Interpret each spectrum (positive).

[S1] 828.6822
- ≤ 15 %: 185.0769 / 630.6151 / 648.6275 / 783.6741 / 810.6825
- > 50 %: 184.0736 [C5H15NO4P+] / 801.6848
Annotation: Level 3: PC O-40:2 | C48H94NO7P | [M+H]+. Eluted at 8.3 min.

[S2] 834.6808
- ≤ 15 %: 184.0729 / 313.2736 [C19H37O3+] / 341.3045 [C21H41O3+] / 361.2729 / 369.3492 / 474.3727 / 614.5693 [C37H76NO5+] / 651.5250 / 651.5856 / 692.5502 / 692.6600 / 693.6196 [C47H81O3+] / 775.5179 / 799.6756 / 831.9949
- 15–50 %: 579.5336 / 619.5257 [C37H72NaO5+]
- > 50 %: 834.6766 [precursor]
Annotation: [M+Na]+ of HexCer 42:1;O2, C48H93NO8. This ion alone may not settle the call. (p = 0.91). Eluted at 8.5 min.

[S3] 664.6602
- ≤ 15 %: 266.2831 [C18H36N+] / 282.2771 / 284.2952 [C18H38NO+] / 296.2939 / 368.3877 [C24H50NO+] / 369.3514 / 614.6252 / 616.6360 [C42H82NO+] / 628.6378 [C43H82NO+] / 650.6426 [C42H84NO3+]
- 15–50 %: 264.2676 [C18H34N+] / 278.2838 [C19H36N+] / 632.6336 [C42H82NO2+] / 664.6586 [precursor]
- > 50 %: 634.6469 [C42H84NO2+] / 646.6494 [C43H84NO2+] / 652.6592
Annotation: Ion C43H86NO3+, likely [M+H]+ of C43H85NO3; structure open. Class: Sphingolipids. (p = 0.98). Eluted at 9.1 min.

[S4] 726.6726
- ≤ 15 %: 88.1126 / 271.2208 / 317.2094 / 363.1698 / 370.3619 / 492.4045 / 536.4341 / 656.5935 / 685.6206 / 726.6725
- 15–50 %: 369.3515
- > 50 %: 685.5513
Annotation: No annotation. Eluted at 9.6 min.

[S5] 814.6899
- ≤ 15 %: 184.0729 [C9H12O4+•] / 439.3796 / 465.3933 [C29H53O4+] / 493.4234 [C31H57O4+] / 515.4106 [C33H55O4+] / 517.4237 [C33H57O4+] / 519.4389 [C33H59O4+] / 521.4547 [C33H61O4+] / 541.4244 / 543.4405 [C35H59O4+] / 547.4749 [C35H63O4+] / 549.4885 / 569.4586 / 571.4728 [C37H63O4+] / 573.4864 [C37H65O4+] / 575.4973 / 597.4832 / 599.5031 [C39H67O4+] / 601.5184 [C39H69O4+] / 685.5496 / 726.6651 / 738.6606 [C45H88NO6+] / 768.5889 / 768.6765 / 797.6632 [C51H89O6+]
- 15–50 %: 760.5836 / 810.5984
- > 50 %: 814.6904 [precursor]
Annotation: Precursor ion composition C51H92NO6+; no structure assigned. Eluted at 9.6 min.

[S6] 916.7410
- ≤ 15 %: 184.0726 / 571.4694 [C37H63O4+] / 577.5143 / 579.5345 [C37H71O4+] / 595.4706 [C39H63O4+] / 597.4866 [C39H65O4+] / 599.5029 [C39H67O4+] / 601.5142 / 603.5322 [C39H71O4+] / 605.5499 / 615.4933 / 617.5118 [C39H69O5+] / 619.4702 [C41H63O4+] / 619.5230 / 621.4854 [C41H65O4+] / 623.5018 [C41H67O4+] / 645.4888 [C43H65O4+] / 821.6642 [C53H89O6+] / 849.6927 [C55H93O6+] / 866.7209 [C55H96NO6+] / 874.6898 [C56H92NO6+] / 874.7793 / 881.7576 / 899.7125 [C59H95O6+] / 899.7643
- 15–50 %: 871.6772 [C57H91O6+] / 878.7012
- > 50 %: 916.7399 [precursor]
Annotation: The ion is C59H98NO6+. Class: Glycerolipids. (p = 0.94). Eluted at 9.7 min.

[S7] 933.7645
- ≤ 15 %: 59.0627 / 599.4911 / 601.5135 / 885.7853 / 892.7364 / 900.7073 / 900.7878 / 901.2368 / 903.7322
- 15–50 %: 897.6918
- > 50 %: 920.7612 [C58H100N2O6+•] / 933.7660 [precursor]
Annotation: The ion is C59H101N2O6+. This ion alone may not settle the call. (p = 0.95). Eluted at 9.8 min.

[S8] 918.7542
- ≤ 15 %: 267.2096 / 269.2257 / 285.2211 [C20H29O+] / 287.2367 [C20H31O+] / 335.2569 [C21H35O3+] / 337.2733 [C21H37O3+] / 571.4694 [C37H63O4+] / 573.4841 / 575.5017 [C37H67O4+] / 577.5178 [C37H69O4+] / 599.5021 [C39H67O4+] / 601.5163 [C39H69O4+] / 603.5336 / 619.5259 / 621.4865 [C41H65O4+] / 623.5025 [C41H67O4+] / 851.7057 / 868.7347 [C55H98NO6+] / 869.7186 / 883.7395 [C59H97NO4+•] / 886.7479 / 901.7250 [C59H97O6+] / 915.8055
- 15–50 %: 597.4867 [C39H65O4+]
- > 50 %: 918.7488 [precursor]
Annotation: The ion is C59H100NO6+. Class: Glycerolipids. (p = 1.00). Eluted at 9.8 min.

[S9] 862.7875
- ≤ 15 %: 547.4715 [C35H63O4+] / 563.4694 / 565.4783 / 573.4868 / 589.4829 / 601.5189 / 603.5343 [C39H71O4+] / 761.5890 / 833.5907 / 845.7177
- 15–50 %: 549.4850 [C35H65O4+] / 551.5018 [C35H67O4+] / 577.5173 [C37H69O4+]
- > 50 %: 88.1129 / 575.5024 [C37H67O4+] / 833.7318
Annotation: The ion is C54H104NO6+. Class: Glycerolipids. (p = 0.98). Eluted at 9.9 min.

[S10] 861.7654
- ≤ 15 %: 237.2196 / 239.2352 / 263.2357 [C18H31O+] / 265.2508 / 551.5010 [C35H67O4+] / 561.4854 / 562.4865 / 563.4961 / 564.5052 / 576.5057 / 577.5120 / 602.5172 / 603.5313 / 829.7216 / 844.7433 [C53H98NO6+] / 846.7513
- > 50 %: 547.4692 / 549.4851 / 573.4850 / 575.4999 [C32H67N2O6+] / 601.5157 / 861.7611 [precursor]
Annotation: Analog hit: TG 50:4 | [M+NH4]+ | delta +17.0265 | +H3N. That gives C53H101N2O6+. Treat the relationship as a lead only. Eluted at 10.2 min.

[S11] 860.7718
- ≤ 15 %: 263.2359 / 339.2885 / 523.4713 [C33H63O4+] / 551.5021 [C35H67O4+] / 565.5167 [C36H69O4+] / 573.4861 [C37H65O4+] / 575.5027 [C37H67O4+] / 577.5146 / 587.5022 [C38H67O4+] / 589.5176 [C38H69O4+] / 601.5186 [C39H69O4+] / 603.5326 [C39H71O4+] / 796.7366 [C49H98NO6+] / 825.7274 / 842.8290 / 843.7405 [C54H99O6+] / 858.0105
- 15–50 %: 561.4866 [C36H65O4+] / 563.5026 [C36H67O4+]
- > 50 %: 860.7665 [precursor]
Annotation: The ion is C54H102NO6+. Class: Glycerolipids. (p = 1.00). Eluted at 10.4 min.

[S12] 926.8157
- ≤ 15 %: 203.1784 / 287.2359 [C20H31O+] / 289.2516 / 313.2720 / 315.2674 [C22H35O+] / 339.2886 [C21H39O3+] / 341.3042 / 575.4988 / 577.5173 [C37H69O4+] / 579.5316 [C37H71O4+] / 589.5165 [C38H69O4+] / 591.5316 [C38H71O4+] / 599.5004 [C39H67O4+] / 601.5172 [C39H69O4+] / 603.5327 [C39H71O4+] / 605.5482 [C39H73O4+] / 625.5165 [C41H69O4+] / 629.5480 [C41H73O4+] / 631.5634 / 653.5480 [C43H73O4+] / 888.7988 [C56H106NO6+] / 891.7753 [C59H103O5+] / 909.7880 [C59H105O6+] / 923.8419
- 15–50 %: 627.5331 [C41H71O4+]
- > 50 %: 926.8113 [precursor]
Annotation: The ion is C59H108NO6+. Class: Glycerolipids. (p = 1.00). Eluted at 10.6 min.

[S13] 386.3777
- ≤ 15 %: 119.0856 / 121.0995 / 133.1017 [C10H13+] / 135.1160 [C10H15+] / 147.1161 [C11H15+] / 149.1324 [C11H17+] / 161.1307 / 175.1474 [C13H19+] / 189.1626 / 201.1624 / 203.1787 / 215.1781 / 217.1940 / 243.2102 / 259.2412 / 386.3778 [precursor]
- > 50 %: 369.3510 [C27H45+]
Annotation: The ion is C27H48N+. Class: Steroids and steroid derivatives. (p = 1.00). Eluted at 11.1 min.

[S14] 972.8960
- ≤ 15 %: 575.5013 [C37H67O4+] / 577.5165 [C37H69O4+] / 601.5150 / 603.5319 [C39H71O4+] / 605.5472 [C39H73O4+] / 607.5631 / 631.5638 [C41H75O4+] / 635.5951 [C41H79O4+] / 659.5945 [C43H79O4+] / 673.6085 / 675.6252
- 15–50 %: 633.5787 [C41H77O4+] / 906.8440 [C57H112NO6+] / 972.8894 [precursor]
- > 50 %: 932.8613 [C59H114NO6+]
Annotation: The ion is C62H118NO6+. Class: Glycerolipids. (p = 0.99). Eluted at 11.2 min.

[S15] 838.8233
- ≤ 15 %: 161.1298 / 184.0739 / 243.2122 / 257.2280 / 329.2127 / 515.4099 / 532.4365 / 551.5015 / 579.5315 / 593.5831 / 656.6353 / 690.6042 / 821.7974 [C53H105O5+]
- 15–50 %: 492.4040 / 537.5235 [C35H69O3+] / 838.8234 [precursor]
- > 50 %: 369.3508 [C27H45+] / 565.5514
Annotation: The ion is C53H108NO5+. (p = 0.97). Eluted at 11.2 min.

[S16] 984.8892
- ≤ 15 %: 565.5547 / 575.5014 [C37H67O4+] / 579.5333 [C37H71O4+] / 599.4992 / 603.5317 [C39H71O4+] / 631.5652 / 657.5807 / 685.6092 [C45H81O4+] / 689.6453 / 941.8455 / 967.8687 [C63H115O6+]
- 15–50 %: 601.5178 [C39H69O4+] / 607.5647 [C39H75O4+] / 659.5914 / 661.6104 [C43H81O4+] / 687.6273 [C45H83O4+]
- > 50 %: 894.8441 / 958.8778 [C61H116NO6+] / 984.8934 [precursor]
Annotation: The ion is C63H118NO6+. Class: Glycerolipids. (p = 0.99). Eluted at 11.2 min.

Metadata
Species: Homo sapiens
Material: plasma
Project: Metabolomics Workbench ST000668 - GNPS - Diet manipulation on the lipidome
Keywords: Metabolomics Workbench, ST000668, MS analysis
